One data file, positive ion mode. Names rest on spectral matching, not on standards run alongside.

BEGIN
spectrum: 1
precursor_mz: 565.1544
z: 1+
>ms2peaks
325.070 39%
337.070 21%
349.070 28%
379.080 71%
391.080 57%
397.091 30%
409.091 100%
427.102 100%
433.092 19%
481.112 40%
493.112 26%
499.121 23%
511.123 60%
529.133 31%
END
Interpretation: [M+H]+, C26H28O14, O=c1cc(-c2ccc(O)cc2)oc2c(C3OC(CO)C(O)C(O)C3O)c(O)c(C3OCC(O)C(O)C3O)c(O)c12, Isoschaftoside [level 2] The isomer Schaftoside (O=c1cc(-c2ccc(O)cc2)oc2c(C3OCC(O)C(O)C3O)c(O)c(C3OC(CO)C(O)C(O)C3O)c(O)c12) fits about as well. Elutes at 236 s.
Peaks: m/z 325.070 C18H13O6+ | m/z 337.070 C19H13O6+ | m/z 397.091 C21H17O8+ | m/z 427.102 C22H19O9+ | m/z 433.092 C24H17O8+ | m/z 481.112 C25H21O10+ loss of CH8O4 | m/z 493.112 C26H21O10+ loss of H8O4 | m/z 511.123 C26H23O11+ loss of 3 H2O | m/z 529.133 C26H25O12+ loss of 2 H2O

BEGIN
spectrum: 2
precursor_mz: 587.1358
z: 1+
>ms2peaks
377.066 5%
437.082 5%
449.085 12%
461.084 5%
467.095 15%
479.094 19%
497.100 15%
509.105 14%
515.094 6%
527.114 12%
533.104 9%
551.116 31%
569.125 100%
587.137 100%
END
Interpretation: Level 3: C26H28O14 | [M+Na]+ | Schaftoside or isomer | O=c1cc(-c2ccc(O)cc2)oc2c(C3OCC(O)C(O)C3O)c(O)c(C3OC(CO)C(O)C(O)C3O)c(O)c12 Could also be Isoschaftoside (O=c1cc(-c2ccc(O)cc2)oc2c(C3OC(CO)C(O)C(O)C3O)c(O)c(C3OCC(O)C(O)C3O)c(O)c12). Elutes at 236 s.
Peaks: m/z 467.095 C22H20NaO10+ | m/z 479.094 C23H20NaO10+ | m/z 509.105 C24H22NaO11+ loss of C2H6O3 | m/z 569.125 C26H26NaO13+ loss of H2O | m/z 587.137 precursor

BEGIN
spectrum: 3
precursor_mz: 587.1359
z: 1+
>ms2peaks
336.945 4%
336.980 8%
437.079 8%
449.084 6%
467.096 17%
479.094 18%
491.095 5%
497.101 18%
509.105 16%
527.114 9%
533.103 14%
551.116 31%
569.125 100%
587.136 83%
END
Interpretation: Level 3: C26H28O14 | [M+Na]+ | Schaftoside or isomer | O=c1cc(-c2ccc(O)cc2)oc2c(C3OCC(O)C(O)C3O)c(O)c(C3OC(CO)C(O)C(O)C3O)c(O)c12 The spectrum does not separate it from Isoschaftoside (O=c1cc(-c2ccc(O)cc2)oc2c(C3OC(CO)C(O)C(O)C3O)c(O)c(C3OCC(O)C(O)C3O)c(O)c12). Elutes at 239 s.
Peaks: m/z 449.084 C22H18NaO9+ | m/z 479.094 C23H20NaO10+ | m/z 509.105 C24H22NaO11+ loss of C2H6O3 | m/z 527.114 C24H24NaO12+ loss of C2H4O2 | m/z 569.125 C26H26NaO13+ loss of H2O | m/z 587.136 precursor

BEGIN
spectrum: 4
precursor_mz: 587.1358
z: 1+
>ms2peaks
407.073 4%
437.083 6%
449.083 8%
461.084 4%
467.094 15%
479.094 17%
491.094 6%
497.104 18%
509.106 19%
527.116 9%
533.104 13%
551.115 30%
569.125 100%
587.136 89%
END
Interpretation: Formula C26H28O14, ion [M+Na]+. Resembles Schaftoside (O=c1cc(-c2ccc(O)cc2)oc2c(C3OCC(O)C(O)C3O)c(O)c(C3OC(CO)C(O)C(O)C3O)c(O)c12) but not peak for peak; possibly an isomer. Alternative with the same formula: Isoschaftoside (O=c1cc(-c2ccc(O)cc2)oc2c(C3OC(CO)C(O)C(O)C3O)c(O)c(C3OCC(O)C(O)C3O)c(O)c12). Elutes at 240 s.
Peaks: m/z 407.073 C20H16NaO8+ | m/z 437.083 C21H18NaO9+ | m/z 449.083 C22H18NaO9+ | m/z 467.094 C22H20NaO10+ | m/z 479.094 C23H20NaO10+ | m/z 497.104 C23H22NaO11+ loss of C3H6O3 | m/z 509.106 C24H22NaO11+ loss of C2H6O3 | m/z 527.116 C24H24NaO12+ loss of C2H4O2 | m/z 569.125 C26H26NaO13+ loss of H2O | m/z 587.136 precursor

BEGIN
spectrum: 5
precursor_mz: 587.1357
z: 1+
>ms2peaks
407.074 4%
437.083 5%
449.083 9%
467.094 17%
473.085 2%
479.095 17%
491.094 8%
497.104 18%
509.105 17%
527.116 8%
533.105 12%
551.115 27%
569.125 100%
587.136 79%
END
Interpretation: Tentative: Schaftoside (C26H28O14, [M+Na]+), O=c1cc(-c2ccc(O)cc2)oc2c(C3OCC(O)C(O)C3O)c(O)c(C3OC(CO)C(O)C(O)C3O)c(O)c12, or a close isomer. Alternative with the same formula: Isoschaftoside (O=c1cc(-c2ccc(O)cc2)oc2c(C3OC(CO)C(O)C(O)C3O)c(O)c(C3OCC(O)C(O)C3O)c(O)c12). Compound class: Phenylpropanoids and polyketides / Flavonoids. Elutes at 241 s.
Peaks: m/z 407.074 C20H16NaO8+ | m/z 437.083 C21H18NaO9+ | m/z 449.083 C22H18NaO9+ | m/z 467.094 C22H20NaO10+ | m/z 479.095 C23H20NaO10+ | m/z 497.104 C23H22NaO11+ loss of C3H6O3 | m/z 509.105 C24H22NaO11+ loss of C2H6O3 | m/z 527.116 C24H24NaO12+ loss of C2H4O2 | m/z 569.125 C26H26NaO13+ loss of H2O | m/z 587.136 precursor

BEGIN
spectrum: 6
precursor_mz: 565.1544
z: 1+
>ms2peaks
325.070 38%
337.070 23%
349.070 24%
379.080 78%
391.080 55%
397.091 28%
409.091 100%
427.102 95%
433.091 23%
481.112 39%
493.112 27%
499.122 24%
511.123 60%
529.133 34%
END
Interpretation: [M+H]+ of Isoschaftoside (C26H28O14); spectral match. O=c1cc(-c2ccc(O)cc2)oc2c(C3OC(CO)C(O)C(O)C3O)c(O)c(C3OCC(O)C(O)C3O)c(O)c12 Stereochemistry is not determined. (Flavonoids). Elutes at 241 s.
Peaks: m/z 325.070 C18H13O6+ | m/z 337.070 C19H13O6+ | m/z 397.091 C21H17O8+ | m/z 427.102 C22H19O9+ | m/z 433.091 C24H17O8+ | m/z 481.112 C25H21O10+ loss of CH8O4 | m/z 493.112 C26H21O10+ loss of H8O4 | m/z 499.122 C25H23O11+ loss of CH6O3 | m/z 511.123 C26H23O11+ loss of 3 H2O | m/z 529.133 C26H25O12+ loss of 2 H2O

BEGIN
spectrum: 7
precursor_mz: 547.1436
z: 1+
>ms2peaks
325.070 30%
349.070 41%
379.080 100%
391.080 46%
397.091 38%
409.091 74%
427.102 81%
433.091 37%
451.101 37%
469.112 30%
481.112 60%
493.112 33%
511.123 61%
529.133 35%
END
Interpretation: The ion is C26H27O13+. Likely class: Flavonoids. Confidence 1.00. Elutes at 242 s.
Peaks: m/z 325.070 C18H13O6+ | m/z 349.070 C20H13O6+ | m/z 379.080 C21H15O7+ | m/z 397.091 C21H17O8+ | m/z 409.091 C22H17O8+ | m/z 427.102 C22H19O9+ | m/z 433.091 C24H17O8+ | m/z 451.101 C24H19O9+ loss of C2H8O4 | m/z 469.112 C24H21O10+ loss of C2H6O3 | m/z 481.112 C25H21O10+ loss of CH6O3 | m/z 493.112 C26H21O10+ loss of 3 H2O | m/z 511.123 C26H23O11+ loss of 2 H2O | m/z 529.133 C26H25O12+ loss of H2O

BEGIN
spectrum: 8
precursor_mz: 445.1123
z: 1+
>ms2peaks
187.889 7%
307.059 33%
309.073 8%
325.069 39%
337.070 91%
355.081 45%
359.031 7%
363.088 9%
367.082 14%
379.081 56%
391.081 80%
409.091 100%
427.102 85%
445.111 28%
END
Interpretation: The ion is C22H21O10+. Confidence 0.99. Elutes at 242 s.
Peaks: m/z 307.059 C18H11O5+ | m/z 337.070 C19H13O6+ | m/z 355.081 C19H15O7+ loss of C3H6O3 | m/z 363.088 C21H15O6+ loss of CH6O4 | m/z 367.082 C20H15O7+ loss of C2H6O3 | m/z 379.081 C21H15O7+ loss of CH6O3 | m/z 391.081 C22H15O7+ loss of 3 H2O | m/z 409.091 C22H17O8+ loss of 2 H2O | m/z 427.102 C22H19O9+ loss of H2O | m/z 445.111 precursor

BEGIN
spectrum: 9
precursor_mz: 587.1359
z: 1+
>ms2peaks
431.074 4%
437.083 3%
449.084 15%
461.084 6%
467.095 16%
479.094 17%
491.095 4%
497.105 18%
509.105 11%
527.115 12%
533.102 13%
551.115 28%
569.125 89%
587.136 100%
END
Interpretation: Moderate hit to Schaftoside, O=c1cc(-c2ccc(O)cc2)oc2c(C3OCC(O)C(O)C3O)c(O)c(C3OC(CO)C(O)C(O)C3O)c(O)c12; C26H28O14 as [M+Na]+. The formula is firmer than the structure. Alternative with the same formula: Isoschaftoside (O=c1cc(-c2ccc(O)cc2)oc2c(C3OC(CO)C(O)C(O)C3O)c(O)c(C3OCC(O)C(O)C3O)c(O)c12). Elutes at 242 s.
Peaks: m/z 437.083 C21H18NaO9+ | m/z 449.084 C22H18NaO9+ | m/z 467.095 C22H20NaO10+ | m/z 479.094 C23H20NaO10+ | m/z 497.105 C23H22NaO11+ loss of C3H6O3 | m/z 509.105 C24H22NaO11+ loss of C2H6O3 | m/z 527.115 C24H24NaO12+ loss of C2H4O2 | m/z 569.125 C26H26NaO13+ loss of H2O | m/z 587.136 precursor

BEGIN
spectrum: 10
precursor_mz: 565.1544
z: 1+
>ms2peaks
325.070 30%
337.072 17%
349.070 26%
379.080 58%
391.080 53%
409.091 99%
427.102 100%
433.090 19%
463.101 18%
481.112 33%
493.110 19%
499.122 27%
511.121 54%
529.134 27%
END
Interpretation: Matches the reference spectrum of Isoschaftoside. Formula C26H28O14, ion [M+H]+, structure C1(O)C(CO)OC(c2c(O)c(C3OCC(O)C(O)C3O)c(O)c3c(=O)cc(-c4ccc(O)cc4)oc23)C(O)C1O. The spectrum does not separate it from Schaftoside (O=c1cc(-c2ccc(O)cc2)oc2c(C3OCC(O)C(O)C3O)c(O)c(C3OC(CO)C(O)C(O)C3O)c(O)c12). Elutes at 243 s.
Peaks: m/z 325.070 C18H13O6+ | m/z 337.072 C19H13O6+ | m/z 427.102 C22H19O9+ | m/z 433.090 C24H17O8+ | m/z 463.101 C25H19O9+ | m/z 481.112 C25H21O10+ loss of CH8O4 | m/z 499.122 C25H23O11+ loss of CH6O3 | m/z 529.134 C26H25O12+ loss of 2 H2O

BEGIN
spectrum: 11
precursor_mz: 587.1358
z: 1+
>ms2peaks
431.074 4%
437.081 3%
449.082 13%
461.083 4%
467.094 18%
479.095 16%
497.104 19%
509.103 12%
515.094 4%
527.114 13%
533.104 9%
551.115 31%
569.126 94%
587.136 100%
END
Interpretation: Formula C26H28O14, ion [M+Na]+. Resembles Schaftoside (O=c1cc(-c2ccc(O)cc2)oc2c(C3OCC(O)C(O)C3O)c(O)c(C3OC(CO)C(O)C(O)C3O)c(O)c12) but not peak for peak; possibly an isomer. Could also be Isoschaftoside (O=c1cc(-c2ccc(O)cc2)oc2c(C3OC(CO)C(O)C(O)C3O)c(O)c(C3OCC(O)C(O)C3O)c(O)c12). Belongs to Phenylpropanoids and polyketides / Flavonoids. Elutes at 243 s.
Peaks: m/z 467.094 C22H20NaO10+ | m/z 479.095 C23H20NaO10+ | m/z 497.104 C23H22NaO11+ loss of C3H6O3 | m/z 527.114 C24H24NaO12+ loss of C2H4O2 | m/z 569.126 C26H26NaO13+ loss of H2O | m/z 587.136 precursor

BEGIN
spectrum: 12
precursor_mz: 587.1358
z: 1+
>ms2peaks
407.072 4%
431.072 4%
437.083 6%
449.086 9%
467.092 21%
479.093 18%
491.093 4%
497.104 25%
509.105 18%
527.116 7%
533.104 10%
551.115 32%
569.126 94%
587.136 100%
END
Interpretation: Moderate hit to Schaftoside, O=c1cc(-c2ccc(O)cc2)oc2c(C3OCC(O)C(O)C3O)c(O)c(C3OC(CO)C(O)C(O)C3O)c(O)c12; C26H28O14 as [M+Na]+. The formula is firmer than the structure. The spectrum does not separate it from Isoschaftoside (O=c1cc(-c2ccc(O)cc2)oc2c(C3OC(CO)C(O)C(O)C3O)c(O)c(C3OCC(O)C(O)C3O)c(O)c12). Belongs to Phenylpropanoids and polyketides / Flavonoids. Elutes at 246 s.
Peaks: m/z 497.104 C23H22NaO11+ loss of C3H6O3 | m/z 509.105 C24H22NaO11+ loss of C2H6O3 | m/z 527.116 C24H24NaO12+ loss of C2H4O2 | m/z 569.126 C26H26NaO13+ loss of H2O | m/z 587.136 precursor

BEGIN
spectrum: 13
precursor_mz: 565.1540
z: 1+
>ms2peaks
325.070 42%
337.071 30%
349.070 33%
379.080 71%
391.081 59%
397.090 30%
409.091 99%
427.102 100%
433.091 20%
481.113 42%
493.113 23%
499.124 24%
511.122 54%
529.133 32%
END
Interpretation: C26H28O14, seen as [M+H]+. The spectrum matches Isoschaftoside, O=c1cc(-c2ccc(O)cc2)oc2c(C3OC(CO)C(O)C(O)C3O)c(O)c(C3OCC(O)C(O)C3O)c(O)c12 (MSI level 2). Alternative with the same formula: Schaftoside (O=c1cc(-c2ccc(O)cc2)oc2c(C3OCC(O)C(O)C3O)c(O)c(C3OC(CO)C(O)C(O)C3O)c(O)c12). Class: Phenylpropanoids and polyketides > Flavonoids. Elutes at 248 s.
Peaks: m/z 325.070 C18H13O6+ | m/z 337.071 C19H13O6+ | m/z 427.102 C22H19O9+ | m/z 433.091 C24H17O8+ | m/z 481.113 C25H21O10+ loss of CH8O4 | m/z 493.113 C26H21O10+ loss of H8O4 | m/z 499.124 C25H23O11+ loss of CH6O3 | m/z 511.122 C26H23O11+ loss of 3 H2O | m/z 529.133 C26H25O12+ loss of 2 H2O

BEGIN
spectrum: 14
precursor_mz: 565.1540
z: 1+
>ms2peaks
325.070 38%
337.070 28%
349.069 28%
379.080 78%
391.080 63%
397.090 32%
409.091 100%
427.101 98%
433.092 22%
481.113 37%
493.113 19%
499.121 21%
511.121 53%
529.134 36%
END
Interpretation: Level 2: Isoschaftoside | C26H28O14 | [M+H]+ | O=c1cc(-c2ccc(O)cc2)oc2c(C3OC(CO)C(O)C(O)C3O)c(O)c(C3OCC(O)C(O)C3O)c(O)c12 Ambiguous: Schaftoside (O=c1cc(-c2ccc(O)cc2)oc2c(C3OCC(O)C(O)C3O)c(O)c(C3OC(CO)C(O)C(O)C3O)c(O)c12) fits too. Class: Phenylpropanoids and polyketides / Flavonoids. Elutes at 249 s.
Peaks: m/z 325.070 C18H13O6+ | m/z 337.070 C19H13O6+ | m/z 397.090 C21H17O8+ | m/z 427.101 C22H19O9+ | m/z 433.092 C24H17O8+ | m/z 481.113 C25H21O10+ loss of CH8O4 | m/z 493.113 C26H21O10+ loss of H8O4 | m/z 529.134 C26H25O12+ loss of 2 H2O

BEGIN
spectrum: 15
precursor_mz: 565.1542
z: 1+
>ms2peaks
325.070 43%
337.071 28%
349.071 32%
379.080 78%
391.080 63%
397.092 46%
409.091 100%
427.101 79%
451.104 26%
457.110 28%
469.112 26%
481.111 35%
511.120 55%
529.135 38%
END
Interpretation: Putatively Isoschaftoside (C26H28O14, [M+H]+): O=c1cc(-c2ccc(O)cc2)oc2c(C3OC(CO)C(O)C(O)C3O)c(O)c(C3OCC(O)C(O)C3O)c(O)c12 The isomer Schaftoside (O=c1cc(-c2ccc(O)cc2)oc2c(C3OCC(O)C(O)C3O)c(O)c(C3OC(CO)C(O)C(O)C3O)c(O)c12) fits about as well. Compound class: Flavonoids. Elutes at 250 s.
Peaks: m/z 325.070 C18H13O6+ | m/z 337.071 C19H13O6+ | m/z 397.092 C21H17O8+ | m/z 427.101 C22H19O9+ | m/z 451.104 C24H19O9+ | m/z 469.112 C24H21O10+ loss of C2H8O4 | m/z 529.135 C26H25O12+ loss of 2 H2O

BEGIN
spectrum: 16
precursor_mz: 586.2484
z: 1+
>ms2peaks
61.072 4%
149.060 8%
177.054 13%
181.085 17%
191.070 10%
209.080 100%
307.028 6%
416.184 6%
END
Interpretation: C27H40NO13+; most likely C27H36O13 as [M+NH4]+. No structure assigned. Confidence 0.99. Elutes at 250 s.
Peaks: m/z 149.060 C9H9O2+ | m/z 177.054 C10H9O3+ | m/z 181.085 C10H13O3+ | m/z 191.070 C11H11O3+ | m/z 209.080 C11H13O4+
Ranked candidates for C27H36O13 [M+NH4]+: 0.13 Citrusin B, COc1cc(C(O)C(CO)Oc2c(OC)cc(C=CCO)cc2OC)ccc1OC1OC(CO)C(O)C(O)C1O | 0.06 Guaiacylglycerol beta-sinapyl ether 7-O-glucoside, COc1cc(C(OC2OC(CO)C(O)C(O)C2O)C(CO)Oc2c(OC)cc(C=CCO)cc2OC)ccc1O | 0.81 not listed

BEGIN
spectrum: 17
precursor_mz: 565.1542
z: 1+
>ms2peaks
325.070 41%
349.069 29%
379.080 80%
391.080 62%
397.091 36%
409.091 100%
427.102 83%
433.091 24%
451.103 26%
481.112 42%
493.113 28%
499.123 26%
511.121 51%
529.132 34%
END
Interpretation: Neutral formula C26H28O14 ([M+H]+); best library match Isoschaftoside, SMILES O=c1cc(-c2ccc(O)cc2)oc2c(C3OC(CO)C(O)C(O)C3O)c(O)c(C3OCC(O)C(O)C3O)c(O)c12. Could also be Schaftoside (O=c1cc(-c2ccc(O)cc2)oc2c(C3OCC(O)C(O)C3O)c(O)c(C3OC(CO)C(O)C(O)C3O)c(O)c12). (Phenylpropanoids and polyketides > Flavonoids). Elutes at 253 s.
Peaks: m/z 325.070 C18H13O6+ | m/z 397.091 C21H17O8+ | m/z 427.102 C22H19O9+ | m/z 433.091 C24H17O8+ | m/z 451.103 C24H19O9+ | m/z 481.112 C25H21O10+ loss of CH8O4 | m/z 493.113 C26H21O10+ loss of H8O4 | m/z 499.123 C25H23O11+ loss of CH6O3

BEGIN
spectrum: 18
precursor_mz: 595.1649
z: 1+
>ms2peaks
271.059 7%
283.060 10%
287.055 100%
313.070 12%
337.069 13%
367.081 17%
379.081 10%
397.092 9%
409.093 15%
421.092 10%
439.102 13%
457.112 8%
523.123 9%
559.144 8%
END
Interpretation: The ion is C27H31O15+. Confidence 1.00. Elutes at 253 s.
Peaks: m/z 271.059 C15H11O5+ | m/z 283.060 C16H11O5+ | m/z 287.055 C15H11O6+ | m/z 313.070 C17H13O6+ | m/z 367.081 C20H15O7+ | m/z 397.092 C21H17O8+ | m/z 457.112 C23H21O10+ | m/z 523.123 C27H23O11+ loss of H8O4 | m/z 559.144 C27H27O13+ loss of 2 H2O

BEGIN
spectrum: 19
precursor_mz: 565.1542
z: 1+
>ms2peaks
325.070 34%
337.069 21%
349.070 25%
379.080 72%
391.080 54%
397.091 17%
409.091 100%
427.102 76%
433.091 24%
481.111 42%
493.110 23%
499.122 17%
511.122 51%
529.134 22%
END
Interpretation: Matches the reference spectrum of Isoschaftoside. Formula C26H28O14, ion [M+H]+, structure O=c1cc(-c2ccc(O)cc2)oc2c(C3OC(CO)C(O)C(O)C3O)c(O)c(C3OCC(O)C(O)C3O)c(O)c12. Alternative with the same formula: Schaftoside (O=c1cc(-c2ccc(O)cc2)oc2c(C3OCC(O)C(O)C3O)c(O)c(C3OC(CO)C(O)C(O)C3O)c(O)c12). Elutes at 254 s.
Peaks: m/z 325.070 C18H13O6+ | m/z 397.091 C21H17O8+ | m/z 427.102 C22H19O9+ | m/z 433.091 C24H17O8+ | m/z 481.111 C25H21O10+ loss of CH8O4 | m/z 499.122 C25H23O11+ loss of CH6O3 | m/z 511.122 C26H23O11+ loss of 3 H2O | m/z 529.134 C26H25O12+ loss of 2 H2O

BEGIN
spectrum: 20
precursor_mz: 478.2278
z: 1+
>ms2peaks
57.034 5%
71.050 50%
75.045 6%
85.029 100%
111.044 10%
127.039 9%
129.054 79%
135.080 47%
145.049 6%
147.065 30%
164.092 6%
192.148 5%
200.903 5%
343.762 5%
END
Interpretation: C21H36NO11+; most likely C21H32O11 as [M+NH4]+. No structure assigned. Likely class: Organooxygen compounds. Confidence 1.00. Elutes at 259 s.
Peaks: m/z 57.034 C3H5O+ | m/z 71.050 C4H7O+ | m/z 75.045 C3H7O2+ | m/z 85.029 C4H5O2+ | m/z 111.044 C6H7O2+ | m/z 127.039 C6H7O3+ | m/z 129.054 C6H9O3+ | m/z 135.080 C9H11O+ | m/z 145.049 C6H9O4+ | m/z 147.065 C6H11O4+ | m/z 164.092 C6H14NO4+

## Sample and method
Source: Jatropha podagrica
MS platform: Orbitrap Fusion
Setting: botanical garden, adult live plants
Material: stem
Title: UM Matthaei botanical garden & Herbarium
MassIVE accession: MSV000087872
